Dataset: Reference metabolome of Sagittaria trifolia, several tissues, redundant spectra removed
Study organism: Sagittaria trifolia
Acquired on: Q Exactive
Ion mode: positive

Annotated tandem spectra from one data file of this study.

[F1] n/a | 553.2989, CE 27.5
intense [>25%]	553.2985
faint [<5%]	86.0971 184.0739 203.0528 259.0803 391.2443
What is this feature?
Unassigned.

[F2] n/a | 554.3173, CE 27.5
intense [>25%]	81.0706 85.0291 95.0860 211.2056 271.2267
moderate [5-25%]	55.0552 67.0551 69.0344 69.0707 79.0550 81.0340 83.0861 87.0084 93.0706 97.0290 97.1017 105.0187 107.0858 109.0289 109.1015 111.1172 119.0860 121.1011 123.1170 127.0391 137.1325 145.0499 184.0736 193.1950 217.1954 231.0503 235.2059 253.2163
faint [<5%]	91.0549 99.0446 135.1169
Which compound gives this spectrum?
Ion C25H48NO12+, likely [M+NH4]+ of C25H44O12; structure open.
Fragment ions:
  m/z 271.2267 C16H31O3+
  m/z 253.2163 C16H29O2+
  m/z 235.2059 C16H27O+
  m/z 231.0503 C9H11O7+
  m/z 217.1954 C16H25+
  m/z 211.2056 C14H27O+
  m/z 193.1950 C14H25+
  m/z 145.0499 C6H9O4+
  m/z 137.1325 C10H17+
  m/z 135.1169 C10H15+
  m/z 127.0391 C6H7O3+
  m/z 123.1170 C9H15+
  m/z 121.1011 C9H13+
  m/z 119.0860 C9H11+
  m/z 111.1172 C8H15+
  m/z 109.1015 C8H13+
  m/z 109.0289 C6H5O2+
  m/z 107.0858 C8H11+
  m/z 105.0187 C3H5O4+
  m/z 99.0446 C5H7O2+
  m/z 97.1017 C7H13+
  m/z 97.0290 C5H5O2+
  m/z 95.0860 C7H11+
  m/z 93.0706 C7H9+
  m/z 91.0549 C7H7+
  m/z 87.0084 C3H3O3+
  m/z 85.0291 C4H5O2+
  m/z 83.0861 C6H11+
  m/z 81.0706 C6H9+
  m/z 81.0340 C5H5O+
  m/z 79.0550 C6H7+
  m/z 69.0707 C5H9+
  m/z 69.0344 C4H5O+
  m/z 67.0551 C5H7+
  m/z 55.0552 C4H7+

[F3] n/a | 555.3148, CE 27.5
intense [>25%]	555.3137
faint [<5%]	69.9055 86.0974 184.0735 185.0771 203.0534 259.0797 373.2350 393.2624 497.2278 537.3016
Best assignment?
Unassigned.

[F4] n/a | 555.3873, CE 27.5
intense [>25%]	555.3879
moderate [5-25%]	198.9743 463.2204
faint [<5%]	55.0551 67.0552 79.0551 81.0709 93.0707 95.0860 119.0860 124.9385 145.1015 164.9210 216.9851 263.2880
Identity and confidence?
Unassigned.

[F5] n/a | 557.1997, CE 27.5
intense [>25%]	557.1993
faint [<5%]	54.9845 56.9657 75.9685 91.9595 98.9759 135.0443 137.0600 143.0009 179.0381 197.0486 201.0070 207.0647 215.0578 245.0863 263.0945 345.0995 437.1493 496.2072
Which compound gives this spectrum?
Unassigned.

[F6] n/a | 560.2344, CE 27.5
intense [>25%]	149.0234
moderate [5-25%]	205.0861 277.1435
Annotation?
Ion C25H38NO13+, likely [M+NH4]+ of C25H34O13; structure open.
Fragment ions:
  m/z 277.1435 C16H21O4+
  m/z 205.0861 C12H13O3+
  m/z 149.0234 C8H5O3+

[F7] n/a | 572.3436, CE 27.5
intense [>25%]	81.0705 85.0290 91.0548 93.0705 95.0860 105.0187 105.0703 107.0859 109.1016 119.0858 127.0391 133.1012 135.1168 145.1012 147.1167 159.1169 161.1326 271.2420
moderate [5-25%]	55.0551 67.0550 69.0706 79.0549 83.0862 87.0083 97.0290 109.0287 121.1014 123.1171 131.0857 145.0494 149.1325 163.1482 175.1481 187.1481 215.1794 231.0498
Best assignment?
Ion C29H50NO10+, likely [M+NH4]+ of C29H46O10; structure open.
Fragment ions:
  m/z 271.2420 C20H31+
  m/z 231.0498 C9H11O7+
  m/z 215.1794 C16H23+
  m/z 187.1481 C14H19+
  m/z 175.1481 C13H19+
  m/z 163.1482 C12H19+
  m/z 161.1326 C12H17+
  m/z 159.1169 C12H15+
  m/z 149.1325 C11H17+
  m/z 147.1167 C11H15+
  m/z 145.1012 C11H13+
  m/z 145.0494 C6H9O4+
  m/z 135.1168 C10H15+
  m/z 133.1012 C10H13+
  m/z 131.0857 C10H11+
  m/z 127.0391 C6H7O3+
  m/z 123.1171 C9H15+
  m/z 121.1014 C9H13+
  m/z 119.0858 C9H11+
  m/z 109.1016 C8H13+
  m/z 109.0287 C6H5O2+
  m/z 107.0859 C8H11+
  m/z 105.0703 C8H9+
  m/z 105.0187 C3H5O4+
  m/z 97.0290 C5H5O2+
  m/z 95.0860 C7H11+
  m/z 93.0705 C7H9+
  m/z 91.0548 C7H7+
  m/z 87.0083 C3H3O3+
  m/z 85.0290 C4H5O2+
  m/z 83.0862 C6H11+
  m/z 81.0705 C6H9+
  m/z 79.0549 C6H7+
  m/z 69.0706 C5H9+
  m/z 67.0550 C5H7+
  m/z 55.0551 C4H7+

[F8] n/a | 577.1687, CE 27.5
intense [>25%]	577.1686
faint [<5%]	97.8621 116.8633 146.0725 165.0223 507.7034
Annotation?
No confident match or formula.

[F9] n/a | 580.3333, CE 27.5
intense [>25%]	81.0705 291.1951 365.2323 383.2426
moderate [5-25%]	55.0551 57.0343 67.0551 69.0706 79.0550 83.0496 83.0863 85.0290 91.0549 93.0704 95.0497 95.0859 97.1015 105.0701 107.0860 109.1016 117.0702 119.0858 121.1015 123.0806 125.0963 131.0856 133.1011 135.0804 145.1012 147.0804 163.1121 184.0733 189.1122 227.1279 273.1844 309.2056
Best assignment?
Ion C27H50NO12+, likely [M+NH4]+ of C27H46O12; structure open.
Fragment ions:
  m/z 383.2426 C21H35O6+
  m/z 309.2056 C18H29O4+
  m/z 291.1951 C18H27O3+
  m/z 273.1844 C18H25O2+
  m/z 227.1279 C12H19O4+
  m/z 189.1122 C9H17O4+
  m/z 163.1121 C11H15O+
  m/z 147.0804 C10H11O+
  m/z 145.1012 C11H13+
  m/z 135.0804 C9H11O+
  m/z 133.1011 C10H13+
  m/z 131.0856 C10H11+
  m/z 125.0963 C8H13O+
  m/z 123.0806 C8H11O+
  m/z 121.1015 C9H13+
  m/z 119.0858 C9H11+
  m/z 117.0702 C9H9+
  m/z 109.1016 C8H13+
  m/z 107.0860 C8H11+
  m/z 105.0701 C8H9+
  m/z 97.1015 C7H13+
  m/z 95.0859 C7H11+
  m/z 95.0497 C6H7O+
  m/z 93.0704 C7H9+
  m/z 91.0549 C7H7+
  m/z 85.0290 C4H5O2+
  m/z 83.0863 C6H11+
  m/z 83.0496 C5H7O+
  m/z 81.0705 C6H9+
  m/z 79.0550 C6H7+
  m/z 69.0706 C5H9+
  m/z 67.0551 C5H7+
  m/z 57.0343 C3H5O+
  m/z 55.0551 C4H7+

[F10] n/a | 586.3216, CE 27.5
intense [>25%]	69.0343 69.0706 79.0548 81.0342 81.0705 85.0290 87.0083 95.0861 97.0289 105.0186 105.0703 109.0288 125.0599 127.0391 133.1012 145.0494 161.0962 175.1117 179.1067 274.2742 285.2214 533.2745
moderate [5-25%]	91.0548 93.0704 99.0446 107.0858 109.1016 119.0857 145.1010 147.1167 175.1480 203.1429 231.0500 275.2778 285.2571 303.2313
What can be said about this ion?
The ion is C29H48NO11+.
Fragment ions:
  m/z 533.2745 C29H41O9+ loss of 2 H2O + NH3
  m/z 285.2571 C21H33+
  m/z 285.2214 C20H29O+
  m/z 274.2742 C16H36NO2+
  m/z 231.0500 C9H11O7+
  m/z 203.1429 C14H19O+
  m/z 179.1067 C11H15O2+
  m/z 175.1480 C13H19+
  m/z 175.1117 C12H15O+
  m/z 161.0962 C11H13O+
  m/z 147.1167 C11H15+
  m/z 145.1010 C11H13+
  m/z 145.0494 C6H9O4+
  m/z 133.1012 C10H13+
  m/z 127.0391 C6H7O3+
  m/z 125.0599 C7H9O2+
  m/z 119.0857 C9H11+
  m/z 109.1016 C8H13+
  m/z 109.0288 C6H5O2+
  m/z 107.0858 C8H11+
  m/z 105.0703 C8H9+
  m/z 105.0186 C3H5O4+
  m/z 99.0446 C5H7O2+
  m/z 97.0289 C5H5O2+
  m/z 95.0861 C7H11+
  m/z 93.0704 C7H9+
  m/z 91.0548 C7H7+
  m/z 87.0083 C3H3O3+
  m/z 85.0290 C4H5O2+
  m/z 81.0705 C6H9+
  m/z 81.0342 C5H5O+
  m/z 79.0548 C6H7+
  m/z 69.0706 C5H9+
  m/z 69.0343 C4H5O+

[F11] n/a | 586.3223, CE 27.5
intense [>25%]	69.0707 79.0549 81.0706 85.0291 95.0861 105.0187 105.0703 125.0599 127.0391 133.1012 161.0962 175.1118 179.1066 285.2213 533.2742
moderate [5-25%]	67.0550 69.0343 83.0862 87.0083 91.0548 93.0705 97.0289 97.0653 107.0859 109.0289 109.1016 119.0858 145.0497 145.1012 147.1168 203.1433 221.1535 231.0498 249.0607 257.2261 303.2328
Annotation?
Ion C29H48NO11+, likely [M+NH4]+ of C29H44O11; structure open.
Fragment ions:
  m/z 533.2742 C29H41O9+ loss of 2 H2O + NH3
  m/z 303.2328 C20H31O2+
  m/z 285.2213 C20H29O+
  m/z 257.2261 C19H29+
  m/z 249.0607 C9H13O8+
  m/z 231.0498 C9H11O7+
  m/z 221.1535 C14H21O2+
  m/z 203.1433 C14H19O+
  m/z 179.1066 C11H15O2+
  m/z 175.1118 C12H15O+
  m/z 161.0962 C11H13O+
  m/z 147.1168 C11H15+
  m/z 145.1012 C11H13+
  m/z 145.0497 C6H9O4+
  m/z 133.1012 C10H13+
  m/z 127.0391 C6H7O3+
  m/z 125.0599 C7H9O2+
  m/z 119.0858 C9H11+
  m/z 109.1016 C8H13+
  m/z 109.0289 C6H5O2+
  m/z 107.0859 C8H11+
  m/z 105.0703 C8H9+
  m/z 105.0187 C3H5O4+
  m/z 97.0653 C6H9O+
  m/z 97.0289 C5H5O2+
  m/z 95.0861 C7H11+
  m/z 93.0705 C7H9+
  m/z 91.0548 C7H7+
  m/z 87.0083 C3H3O3+
  m/z 85.0291 C4H5O2+
  m/z 83.0862 C6H11+
  m/z 81.0706 C6H9+
  m/z 79.0549 C6H7+
  m/z 69.0707 C5H9+
  m/z 69.0343 C4H5O+
  m/z 67.0550 C5H7+

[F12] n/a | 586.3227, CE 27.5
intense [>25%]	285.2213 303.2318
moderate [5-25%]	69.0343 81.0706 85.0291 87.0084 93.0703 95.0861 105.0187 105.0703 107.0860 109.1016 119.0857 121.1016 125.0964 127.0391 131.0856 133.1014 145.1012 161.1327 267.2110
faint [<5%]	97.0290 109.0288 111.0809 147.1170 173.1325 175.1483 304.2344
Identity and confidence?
Ion C29H48NO11+, likely [M+NH4]+ of C29H44O11; structure open.
Fragment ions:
  m/z 303.2318 C20H31O2+
  m/z 285.2213 C20H29O+
  m/z 267.2110 C20H27+
  m/z 175.1483 C13H19+
  m/z 173.1325 C13H17+
  m/z 161.1327 C12H17+
  m/z 147.1170 C11H15+
  m/z 145.1012 C11H13+
  m/z 133.1014 C10H13+
  m/z 131.0856 C10H11+
  m/z 127.0391 C6H7O3+
  m/z 125.0964 C8H13O+
  m/z 121.1016 C9H13+
  m/z 119.0857 C9H11+
  m/z 111.0809 C7H11O+
  m/z 109.1016 C8H13+
  m/z 109.0288 C6H5O2+
  m/z 107.0860 C8H11+
  m/z 105.0703 C8H9+
  m/z 105.0187 C3H5O4+
  m/z 97.0290 C5H5O2+
  m/z 95.0861 C7H11+
  m/z 93.0703 C7H9+
  m/z 87.0084 C3H3O3+
  m/z 85.0291 C4H5O2+
  m/z 81.0706 C6H9+
  m/z 69.0343 C4H5O+

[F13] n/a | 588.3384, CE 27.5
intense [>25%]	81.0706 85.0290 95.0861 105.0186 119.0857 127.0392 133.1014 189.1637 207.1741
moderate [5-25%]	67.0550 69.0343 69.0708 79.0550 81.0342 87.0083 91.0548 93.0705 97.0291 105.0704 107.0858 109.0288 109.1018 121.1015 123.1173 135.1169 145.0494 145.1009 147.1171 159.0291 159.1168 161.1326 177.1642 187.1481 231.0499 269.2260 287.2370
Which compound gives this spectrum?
Ion C29H50NO11+, likely [M+NH4]+ of C29H46O11; structure open.
Possible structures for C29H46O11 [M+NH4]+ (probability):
  C=C1C(OC2OC(CO)C(O)C(O)C2O)CC2C(C)(C)C(O)CCC2(C)C1CCC(C)=CCOC(=O)CC(=O)O: 0.17
  none of these: 0.83
Fragment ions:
  m/z 287.2370 C20H31O+
  m/z 269.2260 C20H29+
  m/z 231.0499 C9H11O7+
  m/z 207.1741 C14H23O+
  m/z 189.1637 C14H21+
  m/z 187.1481 C14H19+
  m/z 177.1642 C13H21+
  m/z 161.1326 C12H17+
  m/z 159.1168 C12H15+
  m/z 159.0291 C6H7O5+
  m/z 147.1171 C11H15+
  m/z 145.1009 C11H13+
  m/z 145.0494 C6H9O4+
  m/z 135.1169 C10H15+
  m/z 133.1014 C10H13+
  m/z 127.0392 C6H7O3+
  m/z 123.1173 C9H15+
  m/z 121.1015 C9H13+
  m/z 119.0857 C9H11+
  m/z 109.1018 C8H13+
  m/z 109.0288 C6H5O2+
  m/z 107.0858 C8H11+
  m/z 105.0704 C8H9+
  m/z 105.0186 C3H5O4+
  m/z 97.0291 C5H5O2+
  m/z 95.0861 C7H11+
  m/z 93.0705 C7H9+
  m/z 91.0548 C7H7+
  m/z 87.0083 C3H3O3+
  m/z 85.0290 C4H5O2+
  m/z 81.0706 C6H9+
  m/z 81.0342 C5H5O+
  m/z 79.0550 C6H7+
  m/z 69.0708 C5H9+
  m/z 69.0343 C4H5O+
  m/z 67.0550 C5H7+

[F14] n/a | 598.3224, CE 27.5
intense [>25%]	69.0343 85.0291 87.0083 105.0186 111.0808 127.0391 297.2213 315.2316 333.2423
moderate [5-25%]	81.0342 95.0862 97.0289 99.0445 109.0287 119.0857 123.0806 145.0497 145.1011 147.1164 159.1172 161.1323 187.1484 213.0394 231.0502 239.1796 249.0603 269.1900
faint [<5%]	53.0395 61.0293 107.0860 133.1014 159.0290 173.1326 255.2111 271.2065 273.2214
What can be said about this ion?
Ion C30H48NO11+, likely [M+NH4]+ of C30H44O11; structure open.
Fragment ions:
  m/z 333.2423 C21H33O3+
  m/z 315.2316 C21H31O2+
  m/z 297.2213 C21H29O+
  m/z 273.2214 C19H29O+
  m/z 271.2065 C19H27O+
  m/z 269.1900 C19H25O+
  m/z 255.2111 C19H27+
  m/z 249.0603 C9H13O8+
  m/z 239.1796 C18H23+
  m/z 231.0502 C9H11O7+
  m/z 213.0394 C9H9O6+
  m/z 187.1484 C14H19+
  m/z 173.1326 C13H17+
  m/z 161.1323 C12H17+
  m/z 159.1172 C12H15+
  m/z 159.0290 C6H7O5+
  m/z 147.1164 C11H15+
  m/z 145.1011 C11H13+
  m/z 145.0497 C6H9O4+
  m/z 133.1014 C10H13+
  m/z 127.0391 C6H7O3+
  m/z 123.0806 C8H11O+
  m/z 119.0857 C9H11+
  m/z 111.0808 C7H11O+
  m/z 109.0287 C6H5O2+
  m/z 107.0860 C8H11+
  m/z 105.0186 C3H5O4+
  m/z 99.0445 C5H7O2+
  m/z 97.0289 C5H5O2+
  m/z 95.0862 C7H11+
  m/z 87.0083 C3H3O3+
  m/z 85.0291 C4H5O2+
  m/z 81.0342 C5H5O+
  m/z 69.0343 C4H5O+
  m/z 61.0293 C2H5O2+
  m/z 53.0395 C4H5+

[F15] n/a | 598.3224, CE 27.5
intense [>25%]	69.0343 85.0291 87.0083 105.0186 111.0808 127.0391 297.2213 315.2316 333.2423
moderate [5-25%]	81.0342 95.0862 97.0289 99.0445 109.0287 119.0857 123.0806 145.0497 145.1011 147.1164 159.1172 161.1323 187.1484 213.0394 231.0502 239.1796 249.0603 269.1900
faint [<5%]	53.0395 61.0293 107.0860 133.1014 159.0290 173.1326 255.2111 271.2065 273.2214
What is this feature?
Ion C30H48NO11+, likely [M+NH4]+ of C30H44O11; structure open.
Fragment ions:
  m/z 333.2423 C21H33O3+
  m/z 315.2316 C21H31O2+
  m/z 297.2213 C21H29O+
  m/z 273.2214 C19H29O+
  m/z 271.2065 C19H27O+
  m/z 269.1900 C19H25O+
  m/z 255.2111 C19H27+
  m/z 249.0603 C9H13O8+
  m/z 239.1796 C18H23+
  m/z 231.0502 C9H11O7+
  m/z 213.0394 C9H9O6+
  m/z 187.1484 C14H19+
  m/z 173.1326 C13H17+
  m/z 161.1323 C12H17+
  m/z 159.1172 C12H15+
  m/z 159.0290 C6H7O5+
  m/z 147.1164 C11H15+
  m/z 145.1011 C11H13+
  m/z 145.0497 C6H9O4+
  m/z 133.1014 C10H13+
  m/z 127.0391 C6H7O3+
  m/z 123.0806 C8H11O+
  m/z 119.0857 C9H11+
  m/z 111.0808 C7H11O+
  m/z 109.0287 C6H5O2+
  m/z 107.0860 C8H11+
  m/z 105.0186 C3H5O4+
  m/z 99.0445 C5H7O2+
  m/z 97.0289 C5H5O2+
  m/z 95.0862 C7H11+
  m/z 87.0083 C3H3O3+
  m/z 85.0291 C4H5O2+
  m/z 81.0342 C5H5O+
  m/z 69.0343 C4H5O+
  m/z 61.0293 C2H5O2+
  m/z 53.0395 C4H5+

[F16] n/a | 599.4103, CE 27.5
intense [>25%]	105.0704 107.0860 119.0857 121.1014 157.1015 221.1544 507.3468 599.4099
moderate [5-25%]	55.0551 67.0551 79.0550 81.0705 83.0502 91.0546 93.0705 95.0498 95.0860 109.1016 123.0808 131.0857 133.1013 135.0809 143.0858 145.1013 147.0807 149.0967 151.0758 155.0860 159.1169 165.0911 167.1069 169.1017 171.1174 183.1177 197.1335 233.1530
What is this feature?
The ion is C40H55O4+.
Fragment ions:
  m/z 599.4099 precursor
  m/z 507.3468 C33H47O4+ loss of C7H8
  m/z 233.1530 C15H21O2+
  m/z 221.1544 C14H21O2+
  m/z 197.1335 C15H17+
  m/z 183.1177 C14H15+
  m/z 171.1174 C13H15+
  m/z 169.1017 C13H13+
  m/z 167.1069 C10H15O2+
  m/z 165.0911 C10H13O2+
  m/z 159.1169 C12H15+
  m/z 157.1015 C12H13+
  m/z 155.0860 C12H11+
  m/z 151.0758 C9H11O2+
  m/z 149.0967 C10H13O+
  m/z 147.0807 C10H11O+
  m/z 145.1013 C11H13+
  m/z 143.0858 C11H11+
  m/z 135.0809 C9H11O+
  m/z 133.1013 C10H13+
  m/z 131.0857 C10H11+
  m/z 123.0808 C8H11O+
  m/z 121.1014 C9H13+
  m/z 119.0857 C9H11+
  m/z 109.1016 C8H13+
  m/z 107.0860 C8H11+
  m/z 105.0704 C8H9+
  m/z 95.0860 C7H11+
  m/z 95.0498 C6H7O+
  m/z 93.0705 C7H9+
  m/z 91.0546 C7H7+
  m/z 83.0502 C5H7O+
  m/z 81.0705 C6H9+
  m/z 79.0550 C6H7+
  m/z 67.0551 C5H7+
  m/z 55.0551 C4H7+

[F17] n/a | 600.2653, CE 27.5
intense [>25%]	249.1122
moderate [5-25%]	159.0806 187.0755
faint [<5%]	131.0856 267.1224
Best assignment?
Ion C28H42NO13+, likely [M+NH4]+ of C28H38O13; structure open. Likely class: Lignan glycosides.
Possible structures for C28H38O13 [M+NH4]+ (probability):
  Lyoniresinol 9'-glucoside, COc1cc(C2c3c(cc(OC)c(O)c3OC)CC(CO)C2COC2OC(CO)C(O)C(O)C2O)cc(OC)c1O: 0.26
  Lyoniresinol 9-glucoside, COc1cc(C2c3c(cc(OC)c(O)c3OC)CC(COC3OC(CO)C(O)C(O)C3O)C2CO)cc(OC)c1O: 0.07
  none of these: 0.67
Fragment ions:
  m/z 267.1224 C14H19O5+
  m/z 249.1122 C14H17O4+
  m/z 187.0755 C12H11O2+
  m/z 159.0806 C11H11O+
  m/z 131.0856 C10H11+

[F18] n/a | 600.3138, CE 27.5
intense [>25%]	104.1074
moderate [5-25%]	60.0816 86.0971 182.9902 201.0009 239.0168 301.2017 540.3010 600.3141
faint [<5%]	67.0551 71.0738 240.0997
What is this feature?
Not annotated.
